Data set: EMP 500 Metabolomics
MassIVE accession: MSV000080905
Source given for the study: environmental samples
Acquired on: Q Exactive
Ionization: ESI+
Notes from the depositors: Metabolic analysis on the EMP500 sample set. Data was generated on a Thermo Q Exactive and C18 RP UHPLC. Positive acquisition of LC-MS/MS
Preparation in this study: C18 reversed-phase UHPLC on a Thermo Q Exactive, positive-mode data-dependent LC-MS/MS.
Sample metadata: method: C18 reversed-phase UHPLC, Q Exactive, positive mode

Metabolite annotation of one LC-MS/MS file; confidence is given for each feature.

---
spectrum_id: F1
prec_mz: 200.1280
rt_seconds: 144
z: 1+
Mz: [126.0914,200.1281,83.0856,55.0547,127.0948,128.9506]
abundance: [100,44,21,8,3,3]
label: ["C7H12NO+ loss of C3H6O2","precursor","C6H11+","C4H7+",null,null]
Interpretation: Likely formula C10H17NO3 ([M+H]+, ion C10H18NO3+).

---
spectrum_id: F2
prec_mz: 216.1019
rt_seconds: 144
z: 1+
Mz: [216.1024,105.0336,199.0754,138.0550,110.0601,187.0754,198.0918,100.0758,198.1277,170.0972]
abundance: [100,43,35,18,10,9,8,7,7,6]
label: ["precursor","C7H5O+","C13H11O2+ loss of NH3","C7H8NO2+ loss of C6H6","C6H8NO+","C12H11O2+ loss of CH3N","C13H12NO+ loss of H2O","C5H10NO+",null,"C12H12N+ loss of CH2O2"]
Interpretation: The ion is C13H14NO2+.

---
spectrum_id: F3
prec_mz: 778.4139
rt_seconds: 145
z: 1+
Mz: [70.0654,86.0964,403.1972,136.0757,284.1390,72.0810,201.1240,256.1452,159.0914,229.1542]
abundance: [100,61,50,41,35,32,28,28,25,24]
label: ["C4H8N+","C5H12N+",null,"C8H10NO+","C16H18N3O2+","C4H10N+","C9H17N2O3+","C15H18N3O+","C10H11N2+","C11H21N2O3+"]
Interpretation: Likely formula C40H55N7O9 ([M+H]+, ion C40H56N7O9+).
Chance of each structure for C40H55N7O9 [M+H]+: CCC(C)C(N)C(=O)NC(C(=O)NC(Cc1ccc(O)cc1)C(=O)N1CCCC1C(=O)NC(Cc1c[nH]c2ccccc12)C(=O)NC(C(=O)O)C(C)O)C(C)C, p=11% | CC(C)CC(N)C(=O)NC(C(=O)NC(Cc1ccc(O)cc1)C(=O)N1CCCC1C(=O)NC(Cc1c[nH]c2ccccc12)C(=O)NC(C(=O)O)C(C)O)C(C)C (in silico), p=5% | other, p=84%

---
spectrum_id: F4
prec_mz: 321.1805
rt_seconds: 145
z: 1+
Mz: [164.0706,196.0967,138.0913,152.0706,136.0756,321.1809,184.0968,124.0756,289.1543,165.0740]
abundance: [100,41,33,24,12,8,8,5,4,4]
label: ["C9H10NO2+","C10H14NO3+","C8H12NO+","C8H10NO2+","C8H10NO+","precursor","C9H14NO3+","C7H10NO+","C16H21N2O3+ loss of CH4O",null]
Interpretation: Best ion formula, uncertain: C17H25N2O4+. This ion alone may not settle the call.

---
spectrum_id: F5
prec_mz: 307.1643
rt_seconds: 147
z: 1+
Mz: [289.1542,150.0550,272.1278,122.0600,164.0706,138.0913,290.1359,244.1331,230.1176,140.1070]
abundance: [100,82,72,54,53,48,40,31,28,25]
label: ["C16H21N2O3+ loss of H2O","C8H8NO2+","C16H18NO3+ loss of H2O + NH3","C7H8NO+","C9H10NO2+","C8H12NO+",null,"C15H18NO2+ loss of CH5NO2","C14H16NO2+ loss of C2H7NO2","C8H14NO+"]
Interpretation: The ion is C16H23N2O4+.

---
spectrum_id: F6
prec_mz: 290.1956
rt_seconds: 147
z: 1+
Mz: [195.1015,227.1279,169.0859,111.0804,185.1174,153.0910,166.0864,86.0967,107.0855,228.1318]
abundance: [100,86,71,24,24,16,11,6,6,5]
label: ["C11H15O3+ loss of C3H13NO2","C12H19O4+ loss of C2H9NO",null,"C7H11O+","C10H17O3+","C9H13O2+",null,null,"C8H11+",null]
Interpretation: Likely formula C14H24O5 ([M+NH4]+, ion C14H28NO5+).

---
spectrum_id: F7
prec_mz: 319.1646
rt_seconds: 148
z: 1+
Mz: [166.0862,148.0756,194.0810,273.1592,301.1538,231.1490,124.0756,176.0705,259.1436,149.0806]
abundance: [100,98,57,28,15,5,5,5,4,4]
label: ["C9H12NO2+","C9H10NO+","C10H12NO3+","C16H21N2O2+ loss of CH2O2","C17H21N2O3+ loss of H2O","C14H19N2O+ loss of C3H4O3","C7H10NO+","C10H10NO2+","C15H19N2O2+ loss of C2H4O2",null]
Interpretation: The ion is C17H23N2O4+.

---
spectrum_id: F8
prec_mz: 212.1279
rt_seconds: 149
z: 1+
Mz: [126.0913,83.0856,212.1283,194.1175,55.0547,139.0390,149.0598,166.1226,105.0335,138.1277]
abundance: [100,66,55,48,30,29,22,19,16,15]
label: ["C7H12NO+ loss of C4H6O2","C6H11+","precursor","C11H16NO2+ loss of H2O","C4H7+","C7H7O3+ loss of C4H11N","C9H9O2+ loss of C2H9NO","C10H16NO+ loss of CH2O2","C7H5O+","C9H16N+ loss of C2H2O3"]
Interpretation: Likely formula C11H17NO3 ([M+H]+, ion C11H18NO3+).

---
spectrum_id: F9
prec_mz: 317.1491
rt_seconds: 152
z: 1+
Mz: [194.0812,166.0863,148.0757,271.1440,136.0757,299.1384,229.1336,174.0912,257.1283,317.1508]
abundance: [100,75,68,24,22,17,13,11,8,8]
label: ["C10H12NO3+","C9H12NO2+","C9H10NO+","C16H19N2O2+ loss of CH2O2","C8H10NO+","C17H19N2O3+ loss of H2O","C14H17N2O+ loss of C3H4O3","C11H12NO+","C15H17N2O2+ loss of C2H4O2","precursor"]
Interpretation: Likely formula C17H20N2O4 ([M+H]+, ion C17H21N2O4+).
Chance of each structure for C17H20N2O4 [M+H]+: Cc1c(C=O)[nH]c(Cc2[nH]c(C=O)c(C)c2CCC(=O)O)c1C (in silico), p=13% | Cc1c(C=O)[nH]c(Cc2[nH]c(C=O)c(CCC(=O)O)c2C)c1C (in silico), p=3% | other, p=84%

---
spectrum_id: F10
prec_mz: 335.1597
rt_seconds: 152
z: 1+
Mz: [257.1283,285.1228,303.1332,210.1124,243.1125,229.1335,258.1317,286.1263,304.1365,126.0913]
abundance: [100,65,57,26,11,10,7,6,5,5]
label: ["C15H17N2O2+ loss of C2H6O3","C16H17N2O3+ loss of CH6O2","C16H19N2O4+ loss of CH4O","C11H16NO3+","C14H15N2O2+ loss of C3H8O3","C14H17N2O+",null,null,null,"C7H12NO+"]
Interpretation: Likely formula C17H22N2O5 ([M+H]+, ion C17H23N2O5+).

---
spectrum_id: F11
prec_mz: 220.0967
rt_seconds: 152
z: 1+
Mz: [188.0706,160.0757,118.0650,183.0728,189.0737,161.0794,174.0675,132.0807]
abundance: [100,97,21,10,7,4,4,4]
label: ["C11H10NO2+ loss of CH4O","C10H10NO+ loss of C2H4O2","C8H8N+",null,null,null,null,"C9H10N+ loss of C3H4O3"]
Interpretation: The ion is C12H14NO3+.

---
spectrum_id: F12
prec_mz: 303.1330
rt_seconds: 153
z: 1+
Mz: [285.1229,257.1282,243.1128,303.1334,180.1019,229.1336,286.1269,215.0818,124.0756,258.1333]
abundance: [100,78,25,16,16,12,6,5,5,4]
label: ["C16H17N2O3+ loss of H2O","C15H17N2O2+ loss of CH2O2","C14H15N2O2+ loss of C2H4O2","precursor","C10H14NO2+","C14H17N2O+ loss of C2H2O3",null,"C12H11N2O2+ loss of C4H8O2","C7H10NO+",null]
Interpretation: The ion is C16H19N2O4+.

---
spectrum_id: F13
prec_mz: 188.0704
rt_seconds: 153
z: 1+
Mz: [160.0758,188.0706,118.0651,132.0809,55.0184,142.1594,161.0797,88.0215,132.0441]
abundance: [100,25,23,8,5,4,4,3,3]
label: ["C10H10NO+ loss of CO","precursor","C8H8N+ loss of C3H2O2","C9H10N+ loss of C2O2","C3H3O+",null,null,null,null]
Interpretation: The ion is C11H10NO2+. May be an in-source fragment of F11.

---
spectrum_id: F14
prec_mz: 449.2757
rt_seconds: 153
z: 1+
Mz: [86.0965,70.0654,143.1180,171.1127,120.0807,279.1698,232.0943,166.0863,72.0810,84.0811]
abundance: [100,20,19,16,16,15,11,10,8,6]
label: ["C5H12N+","C4H8N+","C7H15N2O+","C8H15N2O2+","C8H10N+","C15H23N2O3+",null,"C9H12NO2+","C4H10N+","C5H10N+"]
Interpretation: Likely formula C23H36N4O5 ([M+H]+, ion C23H37N4O5+).

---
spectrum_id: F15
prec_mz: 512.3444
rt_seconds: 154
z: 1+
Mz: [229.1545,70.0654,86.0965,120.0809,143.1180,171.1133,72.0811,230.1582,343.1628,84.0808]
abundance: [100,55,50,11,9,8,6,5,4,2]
label: ["C11H21N2O3+","C4H8N+","C5H12N+","C8H10N+","C7H15N2O+","C8H15N2O2+","C4H10N+",null,null,null]
Interpretation: Likely formula C25H45N5O6 ([M+H]+, ion C25H46N5O6+).

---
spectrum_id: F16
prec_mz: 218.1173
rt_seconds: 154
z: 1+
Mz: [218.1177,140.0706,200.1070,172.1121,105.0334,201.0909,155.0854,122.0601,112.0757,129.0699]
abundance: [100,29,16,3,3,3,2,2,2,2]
label: ["precursor","C7H10NO2+ loss of C6H6","C13H14NO+ loss of H2O","C12H14N+ loss of CH2O2","C7H5O+","C13H13O2+ loss of NH3","C12H11+ loss of CH5NO2","C7H8NO+ loss of C6H8O","C6H10NO+","C10H9+ loss of C3H7NO2"]
Interpretation: Likely formula C13H15NO2 ([M+H]+, ion C13H16NO2+).
Chance of each structure for C13H15NO2 [M+H]+: 3-benzoylazepan-2-one, O=C1NCCCCC1C(=O)c1ccccc1, p=35% | 3-phenacylpiperidin-2-one, O=C(CC1CCCNC1=O)c1ccccc1 (in silico), p=4% | other, p=61%

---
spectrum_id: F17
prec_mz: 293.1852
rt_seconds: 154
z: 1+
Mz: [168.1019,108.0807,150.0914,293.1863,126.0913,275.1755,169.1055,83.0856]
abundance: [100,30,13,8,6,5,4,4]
label: ["C9H14NO2+","C7H10N+","C9H12NO+","precursor","C7H12NO+","C16H23N2O2+ loss of H2O",null,"C6H11+"]
Interpretation: The ion is C16H25N2O3+.

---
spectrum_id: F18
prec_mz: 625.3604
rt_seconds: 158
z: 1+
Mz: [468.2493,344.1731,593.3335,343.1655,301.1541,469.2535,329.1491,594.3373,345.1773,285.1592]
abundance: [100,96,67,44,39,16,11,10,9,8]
label: ["C26H34N3O5+","C19H24N2O4+•","C33H45N4O6+ loss of CH4O","C19H23N2O4+","C17H21N2O3+",null,"C18H21N2O4+",null,null,"C17H21N2O2+"]
Interpretation: Likely formula C34H48N4O7 ([M+H]+, ion C34H49N4O7+). Class: Tetrapyrroles and derivatives.

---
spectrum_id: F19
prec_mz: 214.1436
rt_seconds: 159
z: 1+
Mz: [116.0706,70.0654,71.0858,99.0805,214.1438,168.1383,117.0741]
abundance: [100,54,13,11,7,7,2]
label: ["C5H10NO2+ loss of C6H10O","C4H8N+","C5H11+","C6H11O+","precursor","C10H18NO+ loss of CH2O2",null]
Interpretation: Likely formula C11H19NO3 ([M+H]+, ion C11H20NO3+). Class: Carboxylic acids and derivatives.
Chance of each structure for C11H19NO3 [M+H]+: 1-(4-methylpentanoyl)pyrrolidine-2-carboxylic acid, CC(C)CCC(=O)N1CCCC1C(=O)O (in silico), p=11% | 1-hexanoylpyrrolidine-2-carboxylic acid, CCCCCC(=O)N1CCCC1C(=O)O, p=8% | other, p=81%

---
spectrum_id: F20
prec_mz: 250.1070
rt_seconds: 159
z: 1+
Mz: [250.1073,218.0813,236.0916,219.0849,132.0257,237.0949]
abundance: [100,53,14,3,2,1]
label: ["precursor","C12H12NO3+ loss of CH4O","C12H14NO4+ loss of CH2",null,null,null]
Interpretation: Likely formula C13H15NO4 ([M+H]+, ion C13H16NO4+).

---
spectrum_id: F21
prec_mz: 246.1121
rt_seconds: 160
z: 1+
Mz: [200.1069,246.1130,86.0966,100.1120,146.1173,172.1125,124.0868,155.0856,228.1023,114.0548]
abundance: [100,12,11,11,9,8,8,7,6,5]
label: ["C13H14NO+ loss of CH2O2","precursor",null,null,null,"C12H14N+ loss of C2H2O3",null,"C12H11+ loss of C2H5NO3","C14H14NO2+ loss of H2O","C5H8NO2+"]
Interpretation: The ion is C14H16NO3+.

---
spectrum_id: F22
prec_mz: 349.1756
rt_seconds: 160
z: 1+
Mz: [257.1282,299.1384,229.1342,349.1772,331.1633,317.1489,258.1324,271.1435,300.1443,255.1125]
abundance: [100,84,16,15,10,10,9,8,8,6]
label: ["C15H17N2O2+ loss of C3H8O3","C17H19N2O3+ loss of CH6O2","C14H17N2O+","precursor",null,"C17H21N2O4+ loss of CH4O",null,"C16H19N2O2+ loss of C2H6O3",null,"C15H15N2O2+ loss of C3H10O3"]
Interpretation: Likely formula C18H24N2O5 ([M+H]+, ion C18H25N2O5+).

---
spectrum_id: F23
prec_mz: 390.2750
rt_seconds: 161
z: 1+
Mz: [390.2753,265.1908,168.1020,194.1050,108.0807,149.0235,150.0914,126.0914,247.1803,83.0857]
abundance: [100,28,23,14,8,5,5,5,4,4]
label: ["precursor","C15H25N2O2+","C9H14NO2+","C10H14N2O2+•","C7H10N+","C8H5O3+","C9H12NO+","C7H12NO+","C15H23N2O+","C6H11+"]
Interpretation: Formula only (level 4): C22H35N3O3, [M+H]+.

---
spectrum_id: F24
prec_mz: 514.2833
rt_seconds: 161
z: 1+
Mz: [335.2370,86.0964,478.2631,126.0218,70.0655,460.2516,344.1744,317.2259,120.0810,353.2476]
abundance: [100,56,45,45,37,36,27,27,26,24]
label: ["C24H31O+","C5H12N+","C26H40NO5S+ loss of 2 H2O","C2H8NO3S+","C4H8N+","C26H38NO4S+ loss of 3 H2O","C13H30NO7S+","C24H29+","C8H10N+","C24H33O2+"]
Interpretation: The ion is C26H44NO7S+. Class: Steroids and steroid derivatives.
Chance of each structure for C26H43NO7S [M+H]+: 7-oxo-taurodeoxycholate, CC(CCC(=O)NCCS(=O)(=O)O)C1CCC2C3C(=O)CC4CC(O)CCC4(C)C3CC(O)C12C, p=20% | other, p=80%

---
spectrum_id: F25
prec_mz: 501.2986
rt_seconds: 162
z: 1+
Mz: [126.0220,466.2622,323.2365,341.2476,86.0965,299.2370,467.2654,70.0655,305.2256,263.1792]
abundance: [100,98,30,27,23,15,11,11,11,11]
label: ["C2H8NO3S+","C25H40NO5S+ loss of H2O + NH3",null,"C23H33O2+","C5H12N+","C21H31O+",null,"C4H8N+",null,null]
Interpretation: Likely formula C25H41NO6S ([M+NH4]+, ion C25H45N2O6S+).
Chance of each structure for C25H41NO6S [M+NH4]+: CC(CC(=O)NCCS(=O)(=O)O)C1CCC2C3C(O)CC4CC(=O)CCC4(C)C3CCC12C (in silico), p=19% | CC12CCC3C(C(O)CC4CC(=O)CCC43C)C1CCC2CCCC(=O)NCCS(=O)(=O)O, p=5% | other, p=76%

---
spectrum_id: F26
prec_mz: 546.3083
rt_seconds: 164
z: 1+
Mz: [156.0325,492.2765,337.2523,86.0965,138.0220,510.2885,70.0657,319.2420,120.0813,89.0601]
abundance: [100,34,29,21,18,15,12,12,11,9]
label: ["C3H10NO4S+","C27H42NO5S+ loss of 3 H2O","C24H33O+","C5H12N+","C3H8NO3S+","C27H44NO6S+ loss of 2 H2O","C4H8N+","C24H31+","C8H10N+",null]
Interpretation: Likely formula C27H47NO8S ([M+H]+, ion C27H48NO8S+).
Chance of each structure for C27H47NO8S [M+H]+: CC(CCC(=O)NC(CO)CS(=O)(=O)O)C1CCC2C3C(O)C(O)C4CC(O)CCC4(C)C3CCC12C (in silico), p=19% | CC(CCC(=O)NC(CO)CS(=O)(=O)O)C1CCC2C3C(O)CC4CC(O)CCC4(C)C3CC(O)C12C, p=7% | other, p=74%

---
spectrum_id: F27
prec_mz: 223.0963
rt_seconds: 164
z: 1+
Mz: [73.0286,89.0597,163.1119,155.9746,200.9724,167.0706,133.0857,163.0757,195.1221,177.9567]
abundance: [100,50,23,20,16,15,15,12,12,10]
label: ["C3H5O2+","C4H9O2+",null,null,null,"C9H11O3+ loss of C3H4O",null,"C10H11O2+ loss of C2H4O2",null,null]
Interpretation: The ion is C12H15O4+.

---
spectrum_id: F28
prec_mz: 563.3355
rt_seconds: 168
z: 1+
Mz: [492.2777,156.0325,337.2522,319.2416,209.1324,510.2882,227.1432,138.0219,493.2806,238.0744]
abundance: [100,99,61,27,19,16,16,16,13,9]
label: ["C27H42NO5S+ loss of H9NO3","C3H10NO4S+",null,null,null,"C27H44NO6S+ loss of 2 H2O + NH3","C16H19O+",null,null,"C8H16NO5S+"]
Interpretation: Level 3: related to the [M+NH4]+ ion of Cys-CA, CC(CCC(=O)NC(CS)C(=O)O)C1CCC2C3C(O)CC4CC(O)CCC4(C)C3CC(O)C12C, with +H2O2 (+34.0055 Da). Formula C27H47NO8S, [M+NH4]+. Reads as two hydroxyls across a double bond. Treat the relationship as a lead only.

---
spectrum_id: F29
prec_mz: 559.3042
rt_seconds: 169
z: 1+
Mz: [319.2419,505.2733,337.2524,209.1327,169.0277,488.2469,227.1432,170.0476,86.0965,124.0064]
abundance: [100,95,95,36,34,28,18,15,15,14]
label: [null,"C27H41N2O5S+ loss of 3 H2O",null,null,null,null,"C16H19O+",null,null,"C2H6NO3S+"]
Interpretation: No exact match. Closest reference: a known compound, CC(CCC(=O)NC(CS(=O)(=O)O)C(=O)O)C1CCC2C3C(O)CC4CC(O)CCC4(C)C3CC(O)C12C ([M+H]+ 560.2888), shifted by -0.9840 (+HN -O). So [M+H]+ of C27H46N2O8S. Reads as O replaced by NH (such as acid to amide). The link is tentative.

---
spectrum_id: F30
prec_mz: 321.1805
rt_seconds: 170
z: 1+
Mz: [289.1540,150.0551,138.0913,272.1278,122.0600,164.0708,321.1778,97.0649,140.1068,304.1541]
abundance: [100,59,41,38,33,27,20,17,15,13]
label: ["C16H21N2O3+ loss of CH4O","C8H8NO2+","C8H12NO+","C16H18NO3+ loss of CH7NO","C7H8NO+","C9H10NO2+","precursor","C6H9O+","C8H14NO+","C17H22NO4+ loss of NH3"]
Interpretation: The ion is C17H25N2O4+.

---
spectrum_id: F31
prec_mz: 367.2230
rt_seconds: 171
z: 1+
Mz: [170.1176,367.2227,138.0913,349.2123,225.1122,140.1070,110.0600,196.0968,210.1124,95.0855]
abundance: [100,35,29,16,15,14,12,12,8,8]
label: ["C9H16NO2+","precursor","C8H12NO+","C19H29N2O4+ loss of H2O","C12H17O4+","C8H14NO+","C6H8NO+","C10H14NO3+","C11H16NO3+","C7H11+"]
Interpretation: Best ion formula, uncertain: C19H31N2O5+.

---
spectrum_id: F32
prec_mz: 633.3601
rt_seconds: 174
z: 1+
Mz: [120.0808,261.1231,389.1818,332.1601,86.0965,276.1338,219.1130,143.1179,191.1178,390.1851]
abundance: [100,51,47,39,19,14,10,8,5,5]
label: ["C8H10N+","C14H17N2O3+","C19H25N4O5+","C17H22N3O4+","C5H12N+","C14H18N3O3+","C12H15N2O2+","C7H15N2O+","C11H15N2O+",null]
Interpretation: Likely formula C31H48N6O8 ([M+H]+, ion C31H49N6O8+).

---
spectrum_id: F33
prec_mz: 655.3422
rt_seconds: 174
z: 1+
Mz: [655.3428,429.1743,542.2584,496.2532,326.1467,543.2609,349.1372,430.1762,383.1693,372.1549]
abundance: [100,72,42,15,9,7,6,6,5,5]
label: ["precursor",null,null,null,null,null,null,null,null,"C19H22N3O5+"]
Interpretation: Likely formula C31H48N6O8 ([M+Na]+, ion C31H48N6NaO8+). This ion alone may not settle the call.

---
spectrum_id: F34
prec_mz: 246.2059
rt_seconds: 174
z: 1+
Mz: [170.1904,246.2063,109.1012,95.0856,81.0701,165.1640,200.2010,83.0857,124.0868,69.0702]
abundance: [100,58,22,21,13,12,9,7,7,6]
label: ["C11H24N+ loss of C2H4O3","precursor","C8H13+","C7H11+","C6H9+","C12H21+ loss of CH7NO3","C12H26NO+ loss of CH2O2","C6H11+",null,"C5H9+"]
Interpretation: Likely formula C13H27NO3 ([M+H]+, ion C13H28NO3+).

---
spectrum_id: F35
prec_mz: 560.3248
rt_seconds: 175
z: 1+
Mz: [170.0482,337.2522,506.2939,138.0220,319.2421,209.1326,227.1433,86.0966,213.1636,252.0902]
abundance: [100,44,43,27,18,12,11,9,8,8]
label: ["C4H12NO4S+",null,"C28H44NO5S+ loss of 3 H2O",null,null,"C16H17+","C16H19O+",null,"C16H21+","C9H18NO5S+"]
Interpretation: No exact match. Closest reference: Taurocholic acid, CC(CCC(O)=NCCS(=O)(=O)O)C1CCC2C3C(O)CC4CC(O)CCC4(C)C3CC(O)C12C ([M+H]+ 516.2990), shifted by +44.0262 (+C2H4O). Likely C28H49NO8S, observed as [M+H]+. The link is tentative.

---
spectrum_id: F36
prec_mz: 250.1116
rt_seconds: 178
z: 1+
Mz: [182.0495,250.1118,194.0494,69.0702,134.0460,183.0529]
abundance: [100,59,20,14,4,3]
label: ["C6H8N5S+ loss of C5H8","precursor","C7H8N5S+ loss of C4H8","C5H9+",null,null]
Interpretation: The ion is C11H16N5S+.

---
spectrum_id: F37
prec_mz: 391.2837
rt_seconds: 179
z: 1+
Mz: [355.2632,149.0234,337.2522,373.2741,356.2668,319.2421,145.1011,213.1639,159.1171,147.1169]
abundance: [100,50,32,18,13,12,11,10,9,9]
label: ["C24H35O2+ loss of 2 H2O","C8H5O3+","C24H33O+ loss of 3 H2O","C24H37O3+ loss of H2O",null,"C24H31+ loss of H8O4","C11H13+","C16H21+","C12H15+","C11H15+"]
Interpretation: The ion is C24H39O4+.

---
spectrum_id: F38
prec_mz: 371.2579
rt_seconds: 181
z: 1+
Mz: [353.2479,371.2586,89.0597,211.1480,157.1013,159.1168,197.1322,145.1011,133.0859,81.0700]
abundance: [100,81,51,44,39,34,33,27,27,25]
label: ["C24H33O2+ loss of H2O","precursor",null,"C16H19+","C12H13+","C12H15+","C15H17+","C11H13+",null,null]
Interpretation: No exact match. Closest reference: 3a,4b,7a-trihydroxy-5b-cholanoic acid, CC(CCC(=O)O)C1CCC2C3C(O)CC4C(O)C(O)CCC4(C)C3CCC12C ([M+H-2H2O]+ 373.2737), shifted by -2.0157 (-H2). That gives C24H35O3+. Treat the relationship as a lead only.
